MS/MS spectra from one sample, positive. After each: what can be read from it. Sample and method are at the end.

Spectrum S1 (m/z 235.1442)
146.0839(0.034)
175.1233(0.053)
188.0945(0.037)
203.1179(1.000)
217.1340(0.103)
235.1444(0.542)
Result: C13H19N2O2+; most likely C13H18N2O2 as [M+H]+. No structure assigned. Observed at 3.5 min.
Fragment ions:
235.1444 = C13H19N2O2+ (precursor)
217.1340 = C13H17N2O+ (H2O lost)
203.1179 = C12H15N2O+ (CH4O lost)
175.1233 = C11H15N2+ (C2H4O2 lost)

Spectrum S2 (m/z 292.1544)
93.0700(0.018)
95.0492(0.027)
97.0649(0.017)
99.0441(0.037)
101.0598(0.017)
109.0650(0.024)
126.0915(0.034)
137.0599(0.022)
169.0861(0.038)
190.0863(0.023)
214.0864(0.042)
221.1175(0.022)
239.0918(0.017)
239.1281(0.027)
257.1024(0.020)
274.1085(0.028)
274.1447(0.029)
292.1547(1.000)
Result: Composition C16H22NO4+; not identified further. Observed at 3.5 min.
Fragment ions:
292.1547 = C16H22NO4+ (precursor)
274.1447 = C16H20NO3+ (H2O lost)
239.1281 = C13H19O4+ (C3H3N lost)
221.1175 = C13H17O3+ (C3H5NO lost)
214.0864 = C13H12NO2+ (C3H10O2 lost)
190.0863 = C11H12NO2+ (C5H10O2 lost)
169.0861 = C9H13O3+ (C7H9NO lost)
137.0599 = C8H9O2+ (C8H13NO2 lost)
126.0915 = C7H12NO+ (C9H10O3 lost)
109.0650 = C7H9O+ (C9H13NO3 lost)
101.0598 = C5H9O2+ (C11H13NO2 lost)
99.0441 = C5H7O2+ (C11H15NO2 lost)
97.0649 = C6H9O+ (C10H13NO3 lost)
95.0492 = C6H7O+ (C10H15NO3 lost)
93.0700 = C7H9+ (C9H13NO4 lost)

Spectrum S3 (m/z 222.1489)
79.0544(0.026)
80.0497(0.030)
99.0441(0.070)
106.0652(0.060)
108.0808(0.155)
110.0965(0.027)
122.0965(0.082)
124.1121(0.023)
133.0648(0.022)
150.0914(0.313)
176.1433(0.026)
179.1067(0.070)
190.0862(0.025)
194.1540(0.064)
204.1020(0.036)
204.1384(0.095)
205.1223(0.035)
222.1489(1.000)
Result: Composition C13H20NO2+; not identified further. Observed at 3.6 min.
Fragment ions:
222.1489 = C13H20NO2+ (precursor)
205.1223 = C13H17O2+ (NH3 lost)
204.1384 = C13H18NO+ (H2O lost)
194.1540 = C12H20NO+ (CO lost)
179.1067 = C11H15O2+ (C2H5N lost)
176.1433 = C12H18N+ (CH2O2 lost)
150.0914 = C9H12NO+ (C4H8O lost)
133.0648 = C9H9O+ (C4H11NO lost)
124.1121 = C8H14N+ (C5H6O2 lost)
122.0965 = C8H12N+ (C5H8O2 lost)
110.0965 = C7H12N+ (C6H8O2 lost)
108.0808 = C7H10N+ (C6H10O2 lost)
106.0652 = C7H8N+ (C6H12O2 lost)
99.0441 = C5H7O2+ (C8H13N lost)
80.0497 = C5H6N+ (C8H14O2 lost)
79.0544 = C6H7+ (C7H13NO2 lost)

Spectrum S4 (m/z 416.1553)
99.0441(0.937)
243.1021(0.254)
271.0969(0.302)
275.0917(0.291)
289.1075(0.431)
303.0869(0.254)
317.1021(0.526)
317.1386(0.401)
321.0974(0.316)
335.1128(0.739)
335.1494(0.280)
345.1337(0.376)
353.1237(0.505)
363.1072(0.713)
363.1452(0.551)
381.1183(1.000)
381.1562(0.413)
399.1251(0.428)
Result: C18H26NO10+; most likely C18H22O10 as [M+NH4]+. No structure assigned. Observed at 3.6 min.
Fragment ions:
381.1183 = C18H21O9+ (H2O + NH3 lost)
363.1072 = C18H19O8+ (2 H2O + NH3 lost)
353.1237 = C17H21O8+ (CH5NO2 lost)
335.1128 = C17H19O7+ (CH7NO3 lost)
321.0974 = C16H17O7+ (C2H9NO3 lost)
317.1021 = C17H17O6+ (CH9NO4 lost)
303.0869 = C16H15O6+ (C2H11NO4 lost)
289.1075 = C16H17O5+ (C2H9NO5 lost)
275.0917 = C15H15O5+ (C3H11NO5 lost)
271.0969 = C16H15O4+ (C2H11NO6 lost)
243.1021 = C15H15O3+ (C3H11NO7 lost)
99.0441 = C5H7O2+

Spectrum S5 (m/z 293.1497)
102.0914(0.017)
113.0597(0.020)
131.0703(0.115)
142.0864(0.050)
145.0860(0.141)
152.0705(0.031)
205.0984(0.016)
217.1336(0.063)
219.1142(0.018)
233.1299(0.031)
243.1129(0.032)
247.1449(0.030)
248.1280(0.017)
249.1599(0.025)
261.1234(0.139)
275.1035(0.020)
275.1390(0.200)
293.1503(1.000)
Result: Composition C15H21N2O4+; not identified further. Observed at 3.6 min.
Fragment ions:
293.1503 = C15H21N2O4+ (precursor)
275.1390 = C15H19N2O3+ (H2O lost)
261.1234 = C14H17N2O3+ (CH4O lost)
249.1599 = C14H21N2O2+ (CO2 lost)
248.1280 = C14H18NO3+ (CH3NO lost)
247.1449 = C14H19N2O2+ (CH2O2 lost)
243.1129 = C14H15N2O2+ (CH6O2 lost)
217.1336 = C13H17N2O+ (C2H4O3 lost)
152.0705 = C8H10NO2+ (C7H11NO2 lost)
145.0860 = C7H13O3+ (C8H8N2O lost)
142.0864 = C7H12NO2+ (C8H9NO2 lost)
131.0703 = C6H11O3+ (C9H10N2O lost)
113.0597 = C6H9O2+ (C9H12N2O2 lost)
102.0914 = C5H12NO+ (C10H9NO3 lost)

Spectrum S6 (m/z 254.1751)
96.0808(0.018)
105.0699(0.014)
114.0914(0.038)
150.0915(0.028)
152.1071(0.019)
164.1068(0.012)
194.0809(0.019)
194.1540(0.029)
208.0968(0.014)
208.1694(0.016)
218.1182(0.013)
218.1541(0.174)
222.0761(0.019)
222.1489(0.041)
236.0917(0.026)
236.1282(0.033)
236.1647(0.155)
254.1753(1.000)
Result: Composition C14H24NO3+; not identified further. Observed at 3.6 min.
Fragment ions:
254.1753 = C14H24NO3+ (precursor)
236.1647 = C14H22NO2+ (H2O lost)
222.1489 = C13H20NO2+ (CH4O lost)
218.1541 = C14H20NO+ (2 H2O lost)
208.1694 = C13H22NO+ (CH2O2 lost)
194.1540 = C12H20NO+ (C2H4O2 lost)
164.1068 = C10H14NO+ (C4H10O2 lost)
152.1071 = C9H14NO+ (C5H10O2 lost)
150.0915 = C9H12NO+ (C5H12O2 lost)
114.0914 = C6H12NO+ (C8H12O2 lost)
105.0699 = C8H9+ (C6H15NO3 lost)
96.0808 = C6H10N+ (C8H14O3 lost)

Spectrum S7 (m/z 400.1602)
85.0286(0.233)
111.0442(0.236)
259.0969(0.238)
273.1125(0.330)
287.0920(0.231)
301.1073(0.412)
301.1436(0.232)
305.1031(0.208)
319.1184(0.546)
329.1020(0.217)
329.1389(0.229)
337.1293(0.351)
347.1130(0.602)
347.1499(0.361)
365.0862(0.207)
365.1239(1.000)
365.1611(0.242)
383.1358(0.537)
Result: C18H26NO9+; most likely C18H22O9 as [M+NH4]+. No structure assigned. Observed at 3.6 min.
Fragment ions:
365.1239 = C18H21O8+ (H2O + NH3 lost)
347.1130 = C18H19O7+ (2 H2O + NH3 lost)
337.1293 = C17H21O7+ (CH5NO2 lost)
329.1020 = C18H17O6+ (H9NO3 lost)
319.1184 = C17H19O6+ (CH7NO3 lost)
305.1031 = C16H17O6+ (C2H9NO3 lost)
301.1073 = C17H17O5+ (CH9NO4 lost)
287.0920 = C16H15O5+ (C2H11NO4 lost)
273.1125 = C16H17O4+ (C2H9NO5 lost)
259.0969 = C15H15O4+ (C3H11NO5 lost)
111.0442 = C6H7O2+
85.0286 = C4H5O2+

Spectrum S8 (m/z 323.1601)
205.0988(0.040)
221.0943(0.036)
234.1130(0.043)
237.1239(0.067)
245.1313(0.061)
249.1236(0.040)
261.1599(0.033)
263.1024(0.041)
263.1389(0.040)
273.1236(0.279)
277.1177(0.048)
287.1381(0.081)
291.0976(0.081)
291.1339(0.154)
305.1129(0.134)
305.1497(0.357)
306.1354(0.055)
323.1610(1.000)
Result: Ion formula probably C16H23N2O5+. Observed at 3.6 min.
Fragment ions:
323.1610 = C16H23N2O5+ (precursor)
305.1497 = C16H21N2O4+ (H2O lost)
291.1339 = C15H19N2O4+ (CH4O lost)
277.1177 = C14H17N2O4+ (C2H6O lost)
273.1236 = C15H17N2O3+ (CH6O2 lost)
263.1389 = C14H19N2O3+ (C2H4O2 lost)
263.1024 = C13H15N2O4+ (C3H8O lost)
261.1599 = C15H21N2O2+ (CH2O3 lost)
249.1236 = C13H17N2O3+ (C3H6O2 lost)
237.1239 = C12H17N2O3+ (C4H6O2 lost)
234.1130 = C13H16NO3+ (C3H7NO2 lost)

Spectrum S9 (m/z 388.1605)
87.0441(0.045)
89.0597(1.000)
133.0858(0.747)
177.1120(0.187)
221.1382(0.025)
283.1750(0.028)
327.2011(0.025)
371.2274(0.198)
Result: C17H26NO9+; most likely C17H22O9 as [M+NH4]+. No structure assigned. Observed at 3.6 min.
Fragment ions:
177.1120 = C8H17O4+
133.0858 = C6H13O3+
89.0597 = C4H9O2+
87.0441 = C4H7O2+

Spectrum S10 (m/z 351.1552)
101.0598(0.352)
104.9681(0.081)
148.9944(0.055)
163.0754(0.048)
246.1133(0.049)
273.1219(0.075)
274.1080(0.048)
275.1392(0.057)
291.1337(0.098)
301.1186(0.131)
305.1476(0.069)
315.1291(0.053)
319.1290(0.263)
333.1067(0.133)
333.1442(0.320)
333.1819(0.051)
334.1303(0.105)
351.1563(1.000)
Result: Composition C17H23N2O6+; not identified further. Observed at 3.6 min.
Fragment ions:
351.1563 = C17H23N2O6+ (precursor)
333.1442 = C17H21N2O5+ (H2O lost)
319.1290 = C16H19N2O5+ (CH4O lost)
301.1186 = C16H17N2O4+ (CH6O2 lost)
291.1337 = C15H19N2O4+ (C2H4O2 lost)
275.1392 = C15H19N2O3+ (C2H4O3 lost)
274.1080 = C15H16NO4+ (C2H7NO2 lost)
273.1219 = C12H19NO6+•
246.1133 = C14H16NO3+ (C3H7NO3 lost)
163.0754 = C10H11O2+ (C7H12N2O4 lost)
101.0598 = C5H9O2+

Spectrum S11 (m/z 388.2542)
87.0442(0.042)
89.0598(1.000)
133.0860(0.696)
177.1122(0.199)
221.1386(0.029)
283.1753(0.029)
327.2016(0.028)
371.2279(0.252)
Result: Best structure, with high confidence: Octaethylene glycol, OCCOCCOCCOCCOCCOCCOCCOCCO (C16H34O9, [M+NH4]+). Class: Organooxygen compounds. Observed at 3.7 min.
Possible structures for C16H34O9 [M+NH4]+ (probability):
Octaethylene glycol, OCCOCCOCCOCCOCCOCCOCCOCCO: 0.91
other: 0.09
Fragment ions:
371.2279 = C16H35O9+ (NH3 lost)
177.1122 = C8H17O4+ from *CCOCCOCCOCCO
133.0860 = C6H13O3+ from *CCOCCOCCO
89.0598 = C4H9O2+ from *CCOCCO
87.0442 = C4H7O2+

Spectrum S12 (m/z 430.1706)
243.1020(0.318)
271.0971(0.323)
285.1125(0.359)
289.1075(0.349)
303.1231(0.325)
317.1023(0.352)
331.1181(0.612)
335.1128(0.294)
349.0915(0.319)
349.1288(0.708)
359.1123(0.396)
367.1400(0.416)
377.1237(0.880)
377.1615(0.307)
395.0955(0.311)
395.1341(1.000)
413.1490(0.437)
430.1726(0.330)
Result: C19H28NO10+; most likely C19H24O10 as [M+NH4]+. No structure assigned. Observed at 3.7 min.
Fragment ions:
430.1726 = C19H28NO10+ (precursor)
395.1341 = C19H23O9+ (H2O + NH3 lost)
377.1237 = C19H21O8+ (2 H2O + NH3 lost)
367.1400 = C18H23O8+ (CH5NO2 lost)
359.1123 = C19H19O7+ (H9NO3 lost)
349.1288 = C18H21O7+ (CH7NO3 lost)
349.0915 = C17H17O8+ (C2H11NO2 lost)
335.1128 = C17H19O7+ (C2H9NO3 lost)
331.1181 = C18H19O6+ (CH9NO4 lost)
317.1023 = C17H17O6+ (C2H11NO4 lost)
303.1231 = C17H19O5+ (C2H9NO5 lost)
289.1075 = C16H17O5+ (C3H11NO5 lost)
285.1125 = C17H17O4+ (C2H11NO6 lost)
271.0971 = C16H15O4+ (C3H13NO6 lost)

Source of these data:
MS platform: Q Exactive
Study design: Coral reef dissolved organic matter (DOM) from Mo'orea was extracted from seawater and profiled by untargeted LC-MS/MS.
Run type: standard
Method: Q Exactive LC-MS/MS, PPL extract
Study: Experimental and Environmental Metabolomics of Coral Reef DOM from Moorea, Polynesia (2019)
